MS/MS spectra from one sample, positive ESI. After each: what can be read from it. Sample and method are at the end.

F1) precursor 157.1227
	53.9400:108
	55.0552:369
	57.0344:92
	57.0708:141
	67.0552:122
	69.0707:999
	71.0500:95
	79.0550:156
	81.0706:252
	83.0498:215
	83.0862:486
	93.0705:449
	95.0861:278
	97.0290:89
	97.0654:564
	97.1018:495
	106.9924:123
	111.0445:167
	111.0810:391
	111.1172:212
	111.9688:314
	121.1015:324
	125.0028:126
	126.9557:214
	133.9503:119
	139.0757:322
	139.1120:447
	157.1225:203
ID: C9H17O2+; most likely C9H16O2 as [M+H]+. No structure assigned. Estimated probability 0.99. Elutes at 6.6 min.

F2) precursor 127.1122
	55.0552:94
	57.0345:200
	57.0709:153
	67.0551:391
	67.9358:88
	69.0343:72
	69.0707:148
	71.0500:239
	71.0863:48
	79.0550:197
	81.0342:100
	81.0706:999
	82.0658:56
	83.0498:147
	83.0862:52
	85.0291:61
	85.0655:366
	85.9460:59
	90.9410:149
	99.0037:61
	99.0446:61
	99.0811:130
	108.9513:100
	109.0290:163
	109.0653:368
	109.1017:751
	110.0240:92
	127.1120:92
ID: Composition C8H15O+; not identified further. Estimated probability 1.00. Elutes at 6.8 min.

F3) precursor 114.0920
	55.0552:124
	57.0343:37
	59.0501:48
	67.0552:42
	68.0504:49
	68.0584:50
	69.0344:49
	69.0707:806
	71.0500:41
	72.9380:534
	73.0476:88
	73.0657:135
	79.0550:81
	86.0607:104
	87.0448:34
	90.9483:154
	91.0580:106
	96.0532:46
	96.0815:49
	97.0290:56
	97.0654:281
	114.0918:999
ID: Assigned ions: 97.0654 C6H9O+, 86.0607 C4H8NO+, 79.0550 C6H7+, 73.0657 C4H9O+, 69.0707 C5H9+, 55.0552 C4H7+. Composition C6H12NO+; not identified further. Estimated probability 1.00. Elutes at 6.6 min.

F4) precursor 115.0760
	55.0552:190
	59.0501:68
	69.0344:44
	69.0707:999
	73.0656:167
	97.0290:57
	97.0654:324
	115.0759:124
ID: C6H11O2+; most likely C6H10O2 as [M+H]+. No structure assigned. Estimated probability 0.99. Elutes at 6.7 min.

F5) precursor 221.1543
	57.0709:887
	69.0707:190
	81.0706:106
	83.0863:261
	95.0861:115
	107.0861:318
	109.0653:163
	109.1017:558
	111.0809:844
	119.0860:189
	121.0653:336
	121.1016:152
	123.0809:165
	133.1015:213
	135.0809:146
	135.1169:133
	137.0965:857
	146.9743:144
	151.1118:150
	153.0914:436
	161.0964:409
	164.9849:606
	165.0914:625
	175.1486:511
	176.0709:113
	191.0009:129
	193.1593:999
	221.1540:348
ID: Main product ions: 193.1593 C13H21O+, 137.0965 C9H13O+, 57.0709 C4H9+. Composition C14H21O2+; not identified further. Estimated probability 1.00. Elutes at 6.6 min.

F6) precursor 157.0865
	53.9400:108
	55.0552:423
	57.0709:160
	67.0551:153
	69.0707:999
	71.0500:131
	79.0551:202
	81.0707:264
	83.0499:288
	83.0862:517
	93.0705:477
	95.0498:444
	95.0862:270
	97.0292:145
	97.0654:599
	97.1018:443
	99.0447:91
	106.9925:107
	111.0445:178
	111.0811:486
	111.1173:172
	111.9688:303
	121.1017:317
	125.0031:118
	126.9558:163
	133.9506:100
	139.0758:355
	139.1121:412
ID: Composition C8H13O3+; not identified further. Estimated probability 0.99. Elutes at 6.9 min.

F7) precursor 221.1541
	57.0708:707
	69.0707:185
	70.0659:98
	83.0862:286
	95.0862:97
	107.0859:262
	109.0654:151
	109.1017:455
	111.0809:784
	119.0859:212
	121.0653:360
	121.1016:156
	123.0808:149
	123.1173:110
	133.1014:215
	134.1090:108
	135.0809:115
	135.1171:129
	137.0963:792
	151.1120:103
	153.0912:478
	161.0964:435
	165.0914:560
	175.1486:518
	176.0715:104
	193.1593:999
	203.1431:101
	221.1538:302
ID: Composition C14H21O2+; not identified further. Estimated probability 1.00. Elutes at 6.9 min.

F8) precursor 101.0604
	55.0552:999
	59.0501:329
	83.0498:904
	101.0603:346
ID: Composition C5H9O2+; not identified further. Likely class: Lactones. May be an in-source fragment. Estimated probability 1.00. Elutes at 6.9 min.

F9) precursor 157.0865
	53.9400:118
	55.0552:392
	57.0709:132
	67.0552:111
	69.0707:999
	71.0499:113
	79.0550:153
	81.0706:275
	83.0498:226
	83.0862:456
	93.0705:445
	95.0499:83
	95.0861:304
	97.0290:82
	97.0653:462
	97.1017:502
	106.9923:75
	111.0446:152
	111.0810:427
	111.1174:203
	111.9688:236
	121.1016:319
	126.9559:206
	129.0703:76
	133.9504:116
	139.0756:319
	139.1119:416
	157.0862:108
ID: Fragment formulas: 111.0810 C7H11O+, 97.0653 C6H9O+, 93.0705 C7H9+, 83.0862 C6H11+, 69.0707 C5H9+, 55.0552 C4H7+. Composition C8H13O3+; not identified further. Estimated probability 0.99. Elutes at 6.5 min.

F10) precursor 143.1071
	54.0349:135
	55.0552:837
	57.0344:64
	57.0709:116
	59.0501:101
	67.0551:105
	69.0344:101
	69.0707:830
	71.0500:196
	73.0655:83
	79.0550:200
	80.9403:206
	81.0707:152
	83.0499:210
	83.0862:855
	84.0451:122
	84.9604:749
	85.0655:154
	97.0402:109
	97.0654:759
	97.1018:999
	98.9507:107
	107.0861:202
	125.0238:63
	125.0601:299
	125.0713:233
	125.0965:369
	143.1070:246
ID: C8H15O2+; most likely C8H14O2 as [M+H]+. No structure assigned. Estimated probability 0.84. Elutes at 6.9 min.

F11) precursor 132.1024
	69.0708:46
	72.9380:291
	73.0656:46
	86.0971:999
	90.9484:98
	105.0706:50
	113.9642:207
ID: Fragments: 86.0971 C5H12N+, 73.0656 C4H9O+, 69.0708 C5H9+. C6H14NO2+; most likely C6H13NO2 as [M+H]+. No structure assigned. Estimated probability 0.99. Elutes at 6.6 min.
Candidates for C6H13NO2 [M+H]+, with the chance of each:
- 25% Leucine, CC(C)CC(N)C(=O)O
- 11% Isoleucine, CCC(C)C(N)C(=O)O
- 3% Norleucine, CCCCC(N)C(=O)O
- 61% none of these

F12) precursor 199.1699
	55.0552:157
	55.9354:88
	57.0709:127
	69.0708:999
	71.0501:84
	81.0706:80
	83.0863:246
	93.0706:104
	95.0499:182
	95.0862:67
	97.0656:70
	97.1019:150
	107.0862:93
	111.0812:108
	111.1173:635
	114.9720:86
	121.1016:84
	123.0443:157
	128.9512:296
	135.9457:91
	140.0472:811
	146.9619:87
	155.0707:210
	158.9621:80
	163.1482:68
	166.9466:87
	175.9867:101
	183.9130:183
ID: C12H23O2+; most likely C12H22O2 as [M+H]+. No structure assigned. Estimated probability 0.96. Elutes at 6.6 min.

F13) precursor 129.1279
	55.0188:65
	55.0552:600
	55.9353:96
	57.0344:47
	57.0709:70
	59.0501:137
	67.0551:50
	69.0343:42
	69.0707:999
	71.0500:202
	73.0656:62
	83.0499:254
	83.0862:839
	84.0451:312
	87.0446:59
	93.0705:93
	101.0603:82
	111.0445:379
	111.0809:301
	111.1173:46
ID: Main product ions: 83.0862 C6H11+, 71.0500 C4H7O+, 69.0707 C5H9+, 59.0501 C3H7O+, 57.0709 C4H9+, 55.0552 C4H7+. C8H17O+; most likely C8H16O as [M+H]+. No structure assigned. Estimated probability 0.96. Elutes at 6.6 min.
Candidates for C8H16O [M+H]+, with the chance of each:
- 11% 1-Octen-3-ol, C=CC(O)CCCCC
- 3% 3,4-dimethylhexanal, CCC(C)C(C)CC=O
- 86% none of these

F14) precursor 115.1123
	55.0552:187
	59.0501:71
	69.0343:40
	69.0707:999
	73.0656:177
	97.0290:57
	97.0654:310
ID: Fragment formulas: 69.0707 C5H9+, 55.0552 C4H7+. C7H15O+; most likely C7H14O as [M+H]+. No structure assigned. Estimated probability 0.94. Elutes at 6.7 min.

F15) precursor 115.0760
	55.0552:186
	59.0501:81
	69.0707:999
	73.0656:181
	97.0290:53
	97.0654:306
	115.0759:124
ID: Fragments: 97.0654 C6H9O+, 69.0707 C5H9+, 55.0552 C4H7+. C6H11O2+; most likely C6H10O2 as [M+H]+. No structure assigned. Estimated probability 0.99. Elutes at 6.5 min.

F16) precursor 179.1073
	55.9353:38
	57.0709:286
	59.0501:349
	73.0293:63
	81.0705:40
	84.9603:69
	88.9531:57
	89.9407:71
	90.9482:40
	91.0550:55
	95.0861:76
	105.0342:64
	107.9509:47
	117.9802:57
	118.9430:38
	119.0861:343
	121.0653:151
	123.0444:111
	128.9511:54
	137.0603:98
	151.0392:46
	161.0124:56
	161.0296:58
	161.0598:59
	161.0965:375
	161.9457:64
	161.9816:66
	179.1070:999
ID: Composition C11H15O2+; not identified further. Estimated probability 1.00. Elutes at 6.5 min.

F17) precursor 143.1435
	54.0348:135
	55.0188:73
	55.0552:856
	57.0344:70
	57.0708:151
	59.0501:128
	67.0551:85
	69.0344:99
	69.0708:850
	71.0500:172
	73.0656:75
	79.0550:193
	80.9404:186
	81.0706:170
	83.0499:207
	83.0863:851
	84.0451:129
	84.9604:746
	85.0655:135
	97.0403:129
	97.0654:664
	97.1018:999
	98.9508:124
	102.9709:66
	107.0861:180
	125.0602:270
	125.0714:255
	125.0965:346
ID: C9H19O+; most likely C9H18O as [M+H]+. No structure assigned. Estimated probability 0.99. Elutes at 6.6 min.

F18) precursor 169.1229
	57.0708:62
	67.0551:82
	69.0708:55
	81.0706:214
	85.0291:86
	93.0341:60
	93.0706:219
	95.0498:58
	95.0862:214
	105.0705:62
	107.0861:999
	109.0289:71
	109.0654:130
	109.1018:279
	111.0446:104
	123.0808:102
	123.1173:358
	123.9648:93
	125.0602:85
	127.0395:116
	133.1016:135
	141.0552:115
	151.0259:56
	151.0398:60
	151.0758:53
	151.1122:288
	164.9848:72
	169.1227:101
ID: C10H17O2+; most likely C10H16O2 as [M+H]+. No structure assigned. Estimated probability 0.98. Elutes at 6.5 min.

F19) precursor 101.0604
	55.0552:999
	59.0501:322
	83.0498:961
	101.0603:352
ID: Peaks explained: 83.0498 C5H7O+, 59.0501 C3H7O+, 55.0552 C4H7+. Composition C5H9O2+; not identified further. Estimated probability 1.00. Elutes at 6.7 min.

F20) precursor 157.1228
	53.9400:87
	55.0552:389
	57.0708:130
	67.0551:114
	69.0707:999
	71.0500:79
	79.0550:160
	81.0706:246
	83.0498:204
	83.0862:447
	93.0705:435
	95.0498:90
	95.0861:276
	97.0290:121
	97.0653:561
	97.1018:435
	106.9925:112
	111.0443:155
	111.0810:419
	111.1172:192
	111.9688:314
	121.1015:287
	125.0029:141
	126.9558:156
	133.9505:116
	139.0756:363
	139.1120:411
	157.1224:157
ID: C9H17O2+; most likely C9H16O2 as [M+H]+. No structure assigned. Estimated probability 0.94. Elutes at 6.9 min.
Candidates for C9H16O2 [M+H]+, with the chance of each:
- 5% Hept-trans-2-en-1-yl acetate, CCCCC=CCOC(C)=O
- 5% hex-2-en-1-yl propanoate, CCCC=CCOC(=O)CC
- 4% Delta-nonalactone, CCCCC1CCCC(=O)O1
- 3% Allyl hexanoate, C=CCOC(=O)CCCCC
- 83% none of these

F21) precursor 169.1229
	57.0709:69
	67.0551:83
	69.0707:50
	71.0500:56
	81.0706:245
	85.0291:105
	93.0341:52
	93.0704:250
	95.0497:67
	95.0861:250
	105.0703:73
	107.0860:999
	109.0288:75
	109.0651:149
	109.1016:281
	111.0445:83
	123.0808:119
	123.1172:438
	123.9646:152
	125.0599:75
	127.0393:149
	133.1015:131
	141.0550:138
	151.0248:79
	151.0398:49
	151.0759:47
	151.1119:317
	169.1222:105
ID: C10H17O2+; most likely C10H16O2 as [M+H]+. No structure assigned. Estimated probability 0.98. Elutes at 6.8 min.

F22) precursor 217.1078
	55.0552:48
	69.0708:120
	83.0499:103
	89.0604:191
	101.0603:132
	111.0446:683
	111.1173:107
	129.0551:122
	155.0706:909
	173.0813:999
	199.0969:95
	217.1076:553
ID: Composition C10H17O5+; not identified further. Estimated probability 0.99. Elutes at 7.0 min.

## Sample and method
Organism or sample type: Mus musculus
Instrument: Q-Exactive
Study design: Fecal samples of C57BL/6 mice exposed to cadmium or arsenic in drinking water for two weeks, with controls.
Medium: drinking water
Time: 2 weeks exposure
Method: nanoLC Q-Exactive positive DDA
Material: feces
Strain: C57BL/6
Project: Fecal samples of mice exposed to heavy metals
